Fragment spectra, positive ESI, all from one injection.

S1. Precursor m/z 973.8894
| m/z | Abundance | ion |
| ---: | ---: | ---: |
| 956.9197 | 480 |  |
| 955.8286 | 41 |  |
| 938.9591 | 28 |  |
| 915.8184 | 49 |  |
| 913.8730 | 193 |  |
| 891.7537 | 32 |  |
| 888.8950 | 31 |  |
| 700.7984 | 90 |  |
| 699.7213 | 46 |  |
| 695.7215 | 28 |  |
| 694.5849 | 28 |  |
| 693.6998 | 155 | C48H89N2+ |
| 692.7932 | 35 |  |
| 691.6790 | 151 |  |
| 688.9673 | 36 |  |
| 676.7505 | 191 |  |
| 675.7659 | 85 |  |
| 674.6544 | 999 |  |
| 673.6926 | 437 |  |
| 672.8139 | 56 |  |
| 669.6840 | 36 |  |
| 650.6507 | 31 |  |
| 647.5651 | 41 |  |
| 646.6868 | 30 |  |
| 623.5549 | 147 |  |
| 615.8069 | 65 |  |
| 614.7050 | 47 |  |
| 606.6704 | 44 |  |
| 605.5399 | 152 |  |
| 604.5680 | 433 | C39H74NO3+ |
| 603.5564 | 289 | C36H75O6+ |
| 602.5940 | 92 |  |
| 601.5793 | 61 |  |
| 589.6055 | 51 |  |
| 576.5646 | 70 |  |
| 575.6385 | 84 |  |
Assignment: The ion is C61H117N2O6+. This ion alone may not settle the call. Confidence 0.96. Eluted at 29.5 min.

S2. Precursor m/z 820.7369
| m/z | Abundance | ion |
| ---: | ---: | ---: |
| 803.7358 | 125 | C51H97NO5+• |
| 785.7930 | 21 |  |
| 603.6199 | 51 |  |
| 577.5179 | 98 | C37H69O4+ |
| 575.5173 | 583 |  |
| 549.4964 | 302 |  |
| 547.4930 | 780 | C32H67O6+ |
| 523.4724 | 999 | C33H63O4+ |
| 521.4720 | 280 |  |
| 519.4605 | 24 |  |
| 263.2475 | 22 |  |
Assignment: Best ion formula, uncertain: C51H98NO6+. Eluted at 27.3 min.

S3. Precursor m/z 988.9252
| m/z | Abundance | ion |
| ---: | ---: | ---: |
| 689.6441 | 999 | C45H85O4+ |
| 687.6251 | 27 |  |
| 631.5587 | 22 |  |
| 605.5513 | 25 |  |
| 603.5354 | 491 | C39H71O4+ |
| 425.3955 | 22 |  |
| 339.2903 | 31 |  |
| 265.2528 | 154 | C18H33O+ |
| 247.2421 | 52 | C18H31+ |
| 149.1326 | 40 |  |
| 137.1326 | 25 |  |
| 135.1169 | 72 | C10H15+ |
| 123.1167 | 43 | C9H15+ |
| 121.1012 | 61 | C9H13+ |
| 111.1166 | 40 | C8H15+ |
| 109.1011 | 89 | C8H13+ |
| 97.1011 | 54 | C7H13+ |
| 95.0853 | 113 | C7H11+ |
Assignment: Lipid: TG 60:2 (C63H118O6, [M+NH4]+). Sum composition; the individual chains are not resolved. Eluted at 30.8 min.

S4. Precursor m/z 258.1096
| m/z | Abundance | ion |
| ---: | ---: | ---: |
| 258.1112 | 815 | C8H21NO6P+ precursor |
| 184.0734 | 105 | C5H15NO4P+ (C3H6O2 lost) |
| 124.9999 | 59 | C2H6O4P+ |
| 104.1068 | 999 | C5H14NO+ |
Assignment: The ion is C8H21NO6P+. Likely class: Glycerophospholipids. Confidence 0.99. Eluted at 2.2 min.

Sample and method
Acquired on: LTQ Velos ETD
Run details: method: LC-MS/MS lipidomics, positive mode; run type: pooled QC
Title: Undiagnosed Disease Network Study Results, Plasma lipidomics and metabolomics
